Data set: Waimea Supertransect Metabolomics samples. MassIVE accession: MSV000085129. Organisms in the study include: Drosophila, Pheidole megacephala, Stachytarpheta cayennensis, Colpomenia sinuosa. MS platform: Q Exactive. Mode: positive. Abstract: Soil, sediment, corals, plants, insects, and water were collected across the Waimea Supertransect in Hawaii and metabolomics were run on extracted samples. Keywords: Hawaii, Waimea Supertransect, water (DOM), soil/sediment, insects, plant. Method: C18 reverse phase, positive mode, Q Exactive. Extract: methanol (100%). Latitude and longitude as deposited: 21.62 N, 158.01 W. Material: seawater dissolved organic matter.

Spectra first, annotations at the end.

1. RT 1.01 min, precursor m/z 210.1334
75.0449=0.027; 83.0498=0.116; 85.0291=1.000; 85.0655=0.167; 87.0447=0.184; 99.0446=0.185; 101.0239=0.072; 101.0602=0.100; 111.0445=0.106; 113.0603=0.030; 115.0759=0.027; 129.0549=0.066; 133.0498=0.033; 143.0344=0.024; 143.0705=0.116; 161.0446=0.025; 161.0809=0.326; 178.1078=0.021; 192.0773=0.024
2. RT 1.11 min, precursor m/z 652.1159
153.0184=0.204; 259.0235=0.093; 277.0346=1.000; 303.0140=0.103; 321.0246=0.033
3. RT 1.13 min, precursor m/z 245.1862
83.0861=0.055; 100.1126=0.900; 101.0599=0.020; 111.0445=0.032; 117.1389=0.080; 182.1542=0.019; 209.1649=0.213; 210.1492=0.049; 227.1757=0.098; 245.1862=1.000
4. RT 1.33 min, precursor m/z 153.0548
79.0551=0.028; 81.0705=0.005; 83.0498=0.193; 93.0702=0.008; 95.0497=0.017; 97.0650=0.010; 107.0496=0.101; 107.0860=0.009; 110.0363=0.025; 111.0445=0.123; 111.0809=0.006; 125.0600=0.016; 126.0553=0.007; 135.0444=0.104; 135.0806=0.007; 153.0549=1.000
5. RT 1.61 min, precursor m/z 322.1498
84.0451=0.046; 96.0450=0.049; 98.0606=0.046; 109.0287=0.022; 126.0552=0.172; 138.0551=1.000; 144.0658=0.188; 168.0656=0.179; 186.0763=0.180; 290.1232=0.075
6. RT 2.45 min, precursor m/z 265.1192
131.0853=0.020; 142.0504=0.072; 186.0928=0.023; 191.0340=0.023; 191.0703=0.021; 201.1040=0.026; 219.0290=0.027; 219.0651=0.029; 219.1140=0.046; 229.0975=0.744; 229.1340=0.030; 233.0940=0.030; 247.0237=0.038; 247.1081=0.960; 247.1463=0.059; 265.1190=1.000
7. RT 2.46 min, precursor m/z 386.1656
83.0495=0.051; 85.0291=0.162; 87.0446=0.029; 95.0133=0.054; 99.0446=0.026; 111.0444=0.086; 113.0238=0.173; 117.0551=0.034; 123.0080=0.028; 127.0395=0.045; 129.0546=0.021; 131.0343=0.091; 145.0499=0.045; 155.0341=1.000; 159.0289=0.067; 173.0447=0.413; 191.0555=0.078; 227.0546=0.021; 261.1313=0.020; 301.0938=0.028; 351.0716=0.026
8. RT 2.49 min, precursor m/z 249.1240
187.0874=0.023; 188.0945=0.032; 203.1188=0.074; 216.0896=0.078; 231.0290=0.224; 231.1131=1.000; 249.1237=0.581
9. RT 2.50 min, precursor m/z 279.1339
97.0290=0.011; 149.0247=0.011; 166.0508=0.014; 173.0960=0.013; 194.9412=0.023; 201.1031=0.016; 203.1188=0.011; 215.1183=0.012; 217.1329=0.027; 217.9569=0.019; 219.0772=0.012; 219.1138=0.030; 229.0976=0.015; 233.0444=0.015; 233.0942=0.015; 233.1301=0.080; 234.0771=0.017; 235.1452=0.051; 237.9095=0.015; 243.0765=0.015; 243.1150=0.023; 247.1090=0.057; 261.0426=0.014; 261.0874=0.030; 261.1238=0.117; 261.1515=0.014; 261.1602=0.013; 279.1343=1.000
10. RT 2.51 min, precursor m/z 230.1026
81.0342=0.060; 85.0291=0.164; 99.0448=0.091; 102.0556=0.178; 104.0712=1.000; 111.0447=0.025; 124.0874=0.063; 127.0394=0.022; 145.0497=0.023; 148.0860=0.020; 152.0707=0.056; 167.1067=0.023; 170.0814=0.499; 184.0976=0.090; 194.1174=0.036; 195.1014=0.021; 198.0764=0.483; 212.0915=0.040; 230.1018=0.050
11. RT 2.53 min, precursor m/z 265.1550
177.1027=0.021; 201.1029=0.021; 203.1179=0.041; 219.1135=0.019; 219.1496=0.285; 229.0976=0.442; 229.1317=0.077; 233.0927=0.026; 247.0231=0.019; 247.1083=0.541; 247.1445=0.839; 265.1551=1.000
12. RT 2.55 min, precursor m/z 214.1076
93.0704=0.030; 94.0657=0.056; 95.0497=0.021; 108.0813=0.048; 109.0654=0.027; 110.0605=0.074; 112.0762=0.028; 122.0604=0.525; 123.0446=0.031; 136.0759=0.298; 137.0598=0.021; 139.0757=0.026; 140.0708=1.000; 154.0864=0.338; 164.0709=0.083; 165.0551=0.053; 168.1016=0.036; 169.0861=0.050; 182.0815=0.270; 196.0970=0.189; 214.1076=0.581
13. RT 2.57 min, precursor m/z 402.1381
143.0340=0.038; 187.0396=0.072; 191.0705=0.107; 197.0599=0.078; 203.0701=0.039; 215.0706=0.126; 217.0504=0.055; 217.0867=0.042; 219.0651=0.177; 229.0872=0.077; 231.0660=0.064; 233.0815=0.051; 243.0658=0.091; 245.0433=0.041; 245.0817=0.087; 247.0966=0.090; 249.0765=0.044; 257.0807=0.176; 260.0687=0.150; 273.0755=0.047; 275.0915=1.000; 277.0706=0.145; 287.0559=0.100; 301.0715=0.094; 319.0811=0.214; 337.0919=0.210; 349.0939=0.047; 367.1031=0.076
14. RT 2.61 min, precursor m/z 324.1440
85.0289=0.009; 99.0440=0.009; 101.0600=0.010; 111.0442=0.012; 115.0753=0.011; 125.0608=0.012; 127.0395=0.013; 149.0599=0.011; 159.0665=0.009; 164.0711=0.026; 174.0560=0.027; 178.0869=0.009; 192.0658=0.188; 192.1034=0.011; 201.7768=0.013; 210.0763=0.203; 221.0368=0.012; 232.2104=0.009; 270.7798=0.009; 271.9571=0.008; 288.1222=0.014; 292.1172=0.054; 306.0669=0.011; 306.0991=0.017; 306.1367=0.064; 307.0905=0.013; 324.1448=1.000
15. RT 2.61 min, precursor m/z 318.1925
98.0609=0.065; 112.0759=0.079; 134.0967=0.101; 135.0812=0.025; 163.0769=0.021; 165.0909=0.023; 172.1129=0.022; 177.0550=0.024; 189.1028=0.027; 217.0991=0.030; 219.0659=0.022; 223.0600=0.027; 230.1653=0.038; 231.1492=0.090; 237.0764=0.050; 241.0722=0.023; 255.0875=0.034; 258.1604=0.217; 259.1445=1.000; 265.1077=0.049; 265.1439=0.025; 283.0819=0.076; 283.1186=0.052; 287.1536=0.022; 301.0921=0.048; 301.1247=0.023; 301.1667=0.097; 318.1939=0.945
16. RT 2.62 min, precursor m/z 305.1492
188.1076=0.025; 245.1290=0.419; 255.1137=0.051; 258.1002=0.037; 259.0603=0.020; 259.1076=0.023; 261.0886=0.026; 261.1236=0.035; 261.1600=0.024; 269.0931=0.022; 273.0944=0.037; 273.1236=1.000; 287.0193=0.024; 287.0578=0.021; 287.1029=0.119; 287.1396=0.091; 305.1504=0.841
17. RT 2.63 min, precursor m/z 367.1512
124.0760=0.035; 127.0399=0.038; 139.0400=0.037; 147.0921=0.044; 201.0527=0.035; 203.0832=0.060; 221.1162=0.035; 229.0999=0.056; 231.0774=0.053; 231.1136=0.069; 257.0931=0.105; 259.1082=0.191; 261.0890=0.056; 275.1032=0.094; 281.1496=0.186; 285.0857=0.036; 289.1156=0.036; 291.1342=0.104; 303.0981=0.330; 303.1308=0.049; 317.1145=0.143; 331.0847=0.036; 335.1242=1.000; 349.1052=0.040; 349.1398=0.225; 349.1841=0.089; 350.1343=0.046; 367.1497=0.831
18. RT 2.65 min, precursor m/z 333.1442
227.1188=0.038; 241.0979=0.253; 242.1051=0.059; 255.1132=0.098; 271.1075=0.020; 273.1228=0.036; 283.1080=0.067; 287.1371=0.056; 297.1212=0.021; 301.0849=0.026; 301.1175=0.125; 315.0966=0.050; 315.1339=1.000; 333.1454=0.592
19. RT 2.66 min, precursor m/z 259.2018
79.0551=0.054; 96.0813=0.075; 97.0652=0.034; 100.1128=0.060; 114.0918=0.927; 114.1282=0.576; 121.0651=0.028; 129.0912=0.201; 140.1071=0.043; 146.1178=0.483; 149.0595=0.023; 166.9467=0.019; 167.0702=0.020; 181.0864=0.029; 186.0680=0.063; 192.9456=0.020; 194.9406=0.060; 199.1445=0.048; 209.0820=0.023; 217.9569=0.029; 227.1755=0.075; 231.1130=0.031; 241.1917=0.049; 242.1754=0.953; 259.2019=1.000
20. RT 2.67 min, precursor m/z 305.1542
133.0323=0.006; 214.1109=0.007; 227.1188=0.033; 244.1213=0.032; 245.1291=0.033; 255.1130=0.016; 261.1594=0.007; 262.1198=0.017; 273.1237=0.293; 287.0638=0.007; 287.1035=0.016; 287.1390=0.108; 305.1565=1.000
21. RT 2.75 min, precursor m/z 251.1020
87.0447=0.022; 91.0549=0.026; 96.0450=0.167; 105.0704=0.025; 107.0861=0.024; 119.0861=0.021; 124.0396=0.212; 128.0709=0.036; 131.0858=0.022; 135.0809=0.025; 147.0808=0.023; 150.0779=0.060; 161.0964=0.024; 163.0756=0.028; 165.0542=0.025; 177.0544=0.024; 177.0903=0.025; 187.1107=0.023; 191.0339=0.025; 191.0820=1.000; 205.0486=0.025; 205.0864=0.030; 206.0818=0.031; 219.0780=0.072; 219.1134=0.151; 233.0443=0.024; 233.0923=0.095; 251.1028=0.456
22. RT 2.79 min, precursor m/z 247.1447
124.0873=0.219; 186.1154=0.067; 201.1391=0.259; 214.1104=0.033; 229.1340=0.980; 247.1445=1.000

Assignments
1 (210.1334): Ion C8H20NO5+, likely [M+NH4]+ of C8H16O5; structure open. Likely class: Organooxygen compounds. Estimated probability 0.96.
2 (652.1159): Ion C27H26NO18+, likely [M+NH4]+ of C27H22O18; structure open. Estimated probability 0.99.
3 (245.1862): Ion C12H25N2O3+, likely [M+H]+ of C12H24N2O3; structure open. Estimated probability 0.99.
Possible structures for C12H24N2O3 [M+H]+ (probability): 6-(6-aminohexylamino)-6-oxohexanoic acid, NCCCCCCNC(=O)CCCCC(=O)O (in silico): 22%; something else: 78%
4 (153.0548): Ion formula C8H9O3+; adduct and structure open.
5 (322.1498): Ion C13H24NO8+, likely [M+H]+ of C13H23NO8; structure open. Estimated probability 0.99.
Possible structures for C13H23NO8 [M+H]+ (probability): COC(=O)C(C)OC1C(O)C(CO)OC(OC)C1NC(C)=O: 30%; CC(=O)NC1C(OCCCCC(=O)O)OC(CO)C(O)C1O: 3%; something else: 67%
6 (265.1192): Ion formula C13H17N2O4+; adduct and structure open.
7 (386.1656): Ion C14H28NO11+, likely [M+NH4]+ of C14H24O11; structure open. Likely class: Organooxygen compounds. Estimated probability 0.98.
8 (249.1240): Ion formula C13H17N2O3+; adduct and structure open.
9 (279.1339): Ion C14H19N2O4+, likely [M+H]+ of C14H18N2O4; structure open. Estimated probability 0.70.
10 (230.1026): Ion C10H16NO5+, likely [M+H]+ of C10H15NO5; structure open. Likely class: Carboxylic acids and derivatives.
11 (265.1550): Ion formula C14H21N2O3+; adduct and structure open. Estimated probability 0.99.
12 (214.1076): Ion C10H16NO4+, likely [M+H]+ of C10H15NO4; structure open. Estimated probability 0.89.
13 (402.1381): Ion C17H24NO10+, likely [M+NH4]+ of C17H20O10; structure open. Estimated probability 0.98.
14 (324.1440): Ion C16H22NO6+, likely [M+H]+ of C16H21NO6; structure open.
15 (318.1925): Ion C16H24N5O2+, likely [M+H]+ of C16H23N5O2; structure open. Likely class: Carboxylic acids and derivatives.
16 (305.1492): Ion C16H21N2O4+, likely [M+H]+ of C16H20N2O4; structure open.
Possible structures for C16H20N2O4 [M+H]+ (probability): Tomaymycin, CC=C1CC2C(OC)Nc3cc(O)c(OC)cc3C(=O)N2C1: 39%; something else: 61%
17 (367.1512): Ion C17H23N2O7+, likely [M+H]+ of C17H22N2O7; structure open.
18 (333.1442): Ion C17H21N2O5+, likely [M+H]+ of C17H20N2O5; structure open. Estimated probability 0.92.
19 (259.2018): Ion C13H27N2O3+, likely [M+H]+ of C13H26N2O3; structure open.
20 (305.1542): Unknown.
21 (251.1020): Tentative composition C12H15N2O4+.
22 (247.1447): Ion formula C14H19N2O2+; adduct and structure open. Estimated probability 1.00.
